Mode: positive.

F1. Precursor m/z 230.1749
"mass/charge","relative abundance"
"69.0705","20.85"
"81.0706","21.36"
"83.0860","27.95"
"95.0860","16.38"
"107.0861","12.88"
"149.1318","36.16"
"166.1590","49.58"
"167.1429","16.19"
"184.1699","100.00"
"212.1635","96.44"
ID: Ion C12H24NO3+, likely [M+H]+ of C12H23NO3; structure open. Likely class: Fatty Acyls.
Fragment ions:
  184.1699 = C11H22NO+ (loss of CH2O2)
  167.1429 = C11H19O+ (loss of CH5NO2)
  166.1590 = C11H20N+ (loss of CH2O2 + H2O)
  107.0861 = C8H11+
  95.0860 = C7H11+
  83.0860 = C6H11+
  81.0706 = C6H9+
  69.0705 = C5H9+
Chance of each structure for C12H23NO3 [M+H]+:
  12-amino-12-oxododecanoic acid, NC(=O)CCCCCCCCCCC(=O)O (in silico), p=0.21
  not listed, p=0.79

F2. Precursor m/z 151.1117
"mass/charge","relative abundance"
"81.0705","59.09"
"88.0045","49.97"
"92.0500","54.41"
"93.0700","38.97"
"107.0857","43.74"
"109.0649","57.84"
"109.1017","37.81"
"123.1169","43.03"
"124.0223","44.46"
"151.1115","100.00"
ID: Ion formula C10H15O+; adduct and structure open.
Fragment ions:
  151.1115 = C10H15O+ (precursor)
  123.1169 = C9H15+ (loss of CO)
  109.1017 = C8H13+ (loss of C2H2O)
  109.0649 = C7H9O+ (loss of C3H6)
  107.0857 = C8H11+ (loss of C2H4O)
  93.0700 = C7H9+ (loss of C3H6O)
  81.0705 = C6H9+ (loss of C4H6O)

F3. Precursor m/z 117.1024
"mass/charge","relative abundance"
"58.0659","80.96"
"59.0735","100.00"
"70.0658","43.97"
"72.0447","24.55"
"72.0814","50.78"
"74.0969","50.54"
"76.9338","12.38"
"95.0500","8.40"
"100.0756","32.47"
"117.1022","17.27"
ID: Ion formula C5H13N2O+; adduct and structure open.
Fragment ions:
  117.1022 = C5H13N2O+ (precursor)
  100.0756 = C5H10NO+ (loss of NH3)
  74.0969 = C4H12N+ (loss of HNCO)
  72.0814 = C4H10N+ (loss of CH3NO)
  72.0447 = C3H6NO+ (loss of C2H7N)
  70.0658 = C4H8N+ (loss of CH5NO)
  58.0659 = C3H8N+ (loss of C2H5NO)

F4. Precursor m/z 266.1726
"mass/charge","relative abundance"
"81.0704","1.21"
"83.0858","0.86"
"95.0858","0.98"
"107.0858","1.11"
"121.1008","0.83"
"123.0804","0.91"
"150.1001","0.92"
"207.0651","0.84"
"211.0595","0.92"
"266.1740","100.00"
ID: Ion formula C13H25NNaO3+; adduct and structure open. This ion alone may not settle the call.
Fragment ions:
  266.1740 = C13H25NNaO3+ (precursor)
  123.0804 = C8H11O+
  121.1008 = C9H13+
  107.0858 = C8H11+
  95.0858 = C7H11+
  83.0858 = C6H11+
  81.0704 = C6H9+

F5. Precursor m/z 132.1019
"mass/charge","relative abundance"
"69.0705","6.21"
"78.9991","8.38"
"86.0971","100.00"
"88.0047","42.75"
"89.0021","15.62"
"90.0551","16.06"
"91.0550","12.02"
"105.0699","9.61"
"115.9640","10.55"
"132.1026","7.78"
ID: Ion C6H14NO2+, likely [M+H]+ of C6H13NO2; structure open. Likely class: Carboxylic acids and derivatives.
Fragment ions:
  132.1026 = C6H14NO2+ (precursor)
  90.0551 = C3H8NO2+ (loss of C3H6)
  86.0971 = C5H12N+ (loss of CH2O2)
  69.0705 = C5H9+ (loss of CH5NO2)
Chance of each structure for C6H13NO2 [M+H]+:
  Leucine, CC(C)CC(N)C(=O)O, p=0.13
  Isoleucine, CCC(C)C(N)C(=O)O, p=0.06
  Norleucine, CCCCC(N)C(=O)O, p=0.04
  not listed, p=0.77

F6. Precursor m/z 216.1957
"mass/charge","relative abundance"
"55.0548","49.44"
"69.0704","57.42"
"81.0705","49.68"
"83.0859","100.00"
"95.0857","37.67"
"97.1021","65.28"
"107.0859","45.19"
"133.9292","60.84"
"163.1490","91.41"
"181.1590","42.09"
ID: Ion formula C12H26NO2+; adduct and structure open.
Fragment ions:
  181.1590 = C12H21O+ (loss of H2O + NH3)
  163.1490 = C12H19+ (loss of 2 H2O + NH3)
  107.0859 = C8H11+
  97.1021 = C7H13+
  95.0857 = C7H11+
  83.0859 = C6H11+
  81.0705 = C6H9+
  69.0704 = C5H9+
  55.0548 = C4H7+

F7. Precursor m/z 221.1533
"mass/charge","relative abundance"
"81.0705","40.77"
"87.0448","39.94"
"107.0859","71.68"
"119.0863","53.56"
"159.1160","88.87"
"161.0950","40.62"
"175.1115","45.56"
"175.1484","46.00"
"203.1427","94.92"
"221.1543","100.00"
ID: Ion formula C14H21O2+; adduct and structure open.
Fragment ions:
  221.1543 = C14H21O2+ (precursor)
  203.1427 = C14H19O+ (loss of H2O)
  175.1484 = C13H19+ (loss of CH2O2)
  175.1115 = C12H15O+ (loss of C2H6O)
  119.0863 = C9H11+
  107.0859 = C8H11+
  87.0448 = C4H7O2+
  81.0705 = C6H9+

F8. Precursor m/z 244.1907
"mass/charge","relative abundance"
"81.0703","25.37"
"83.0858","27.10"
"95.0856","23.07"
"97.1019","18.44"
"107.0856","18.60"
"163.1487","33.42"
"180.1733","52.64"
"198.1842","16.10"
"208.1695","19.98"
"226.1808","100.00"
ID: Ion C13H26NO3+, likely [M+H]+ of C13H25NO3; structure open. Likely class: Fatty Acyls.
Fragment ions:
  226.1808 = C13H24NO2+ (loss of H2O)
  208.1695 = C13H22NO+ (loss of 2 H2O)
  163.1487 = C12H19+ (loss of CH7NO3)
  107.0856 = C8H11+
  97.1019 = C7H13+
  95.0856 = C7H11+
  83.0858 = C6H11+
  81.0703 = C6H9+
Chance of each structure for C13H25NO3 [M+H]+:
  13-amino-13-oxotridecanoic acid, NC(=O)CCCCCCCCCCCC(=O)O (in silico), p=0.21
  not listed, p=0.79

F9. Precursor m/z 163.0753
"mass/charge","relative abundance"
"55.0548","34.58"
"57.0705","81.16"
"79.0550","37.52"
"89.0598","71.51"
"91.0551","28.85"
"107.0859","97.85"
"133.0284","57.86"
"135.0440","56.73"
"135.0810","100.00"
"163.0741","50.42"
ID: Ion formula C10H11O2+; adduct and structure open.
Fragment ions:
  163.0741 = C10H11O2+ (precursor)
  135.0810 = C9H11O+ (loss of CO)
  135.0440 = C8H7O2+ (loss of C2H4)
  133.0284 = C8H5O2+ (loss of C2H6)
  107.0859 = C8H11+ (loss of C2O2)
  91.0551 = C7H7+ (loss of C3H4O2)
  79.0550 = C6H7+ (loss of C4H4O2)
  55.0548 = C4H7+

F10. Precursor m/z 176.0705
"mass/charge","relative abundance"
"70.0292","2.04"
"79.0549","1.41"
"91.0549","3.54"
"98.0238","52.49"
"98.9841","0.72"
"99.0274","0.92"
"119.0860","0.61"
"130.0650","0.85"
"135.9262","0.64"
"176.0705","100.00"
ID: Ion formula C10H10NO2+; adduct and structure open. May be an in-source fragment.
Fragment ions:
  176.0705 = C10H10NO2+ (precursor)
  98.0238 = C4H4NO2+ (loss of C6H6)
  91.0549 = C7H7+ (loss of C3H3NO2)

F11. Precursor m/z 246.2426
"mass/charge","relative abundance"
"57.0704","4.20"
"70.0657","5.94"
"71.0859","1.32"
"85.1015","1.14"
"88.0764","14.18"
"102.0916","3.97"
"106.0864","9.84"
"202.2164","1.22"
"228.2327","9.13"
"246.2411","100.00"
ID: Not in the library, but it fragments like Lauryldiethanolamine (CCCCCCCCCCCCN(CCO)CCO) offset by -28.0313 = -C2H4. So [M+H]+ of C14H31NO2. Most simply C2H4 fewer (chain two carbons shorter), position undetermined. The link is tentative.
Fragment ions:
  246.2411 = C14H32NO2+ (precursor)
  228.2327 = C14H30NO+ (loss of H2O)
  202.2164 = C12H28NO+ (loss of C2H4O)
  106.0864 = C4H12NO2+
  102.0916 = C5H12NO+
  88.0764 = C4H10NO+
  85.1015 = C6H13+
  71.0859 = C5H11+
  70.0657 = C4H8N+
  57.0704 = C4H9+

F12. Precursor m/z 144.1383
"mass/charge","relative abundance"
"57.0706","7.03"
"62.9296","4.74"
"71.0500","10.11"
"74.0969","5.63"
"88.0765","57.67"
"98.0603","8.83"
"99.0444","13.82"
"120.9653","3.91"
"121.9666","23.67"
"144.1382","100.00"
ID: Ion C8H18NO+, likely [M+H]+ of C8H17NO; structure open.
Fragment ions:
  144.1382 = C8H18NO+ (precursor)
  88.0765 = C4H10NO+ (loss of C4H8)
  74.0969 = C4H12N+ (loss of C4H6O)
  71.0500 = C4H7O+ (loss of C4H11N)
  57.0706 = C4H9+ (loss of C4H9NO)
Chance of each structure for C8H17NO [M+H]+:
  Octanamide, CCCCCCCC(N)=O, p=0.49
  not listed, p=0.51

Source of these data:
Source given for the study: Rattus norvegicus
MS platform: Thermo Q Exactive HF-X Orbitrap
Preparation in this study: Cells washed with PBS, quenched in methanol, extracted with methanol:water 4:1 by freeze-thaw, reconstituted in methanol:water 7:3. HSS T3 reversed-phase UPLC, Q Exactive HF-X, positive and negative ESI, full scan m/z 75-1000 with data-dependent MS2.
Method: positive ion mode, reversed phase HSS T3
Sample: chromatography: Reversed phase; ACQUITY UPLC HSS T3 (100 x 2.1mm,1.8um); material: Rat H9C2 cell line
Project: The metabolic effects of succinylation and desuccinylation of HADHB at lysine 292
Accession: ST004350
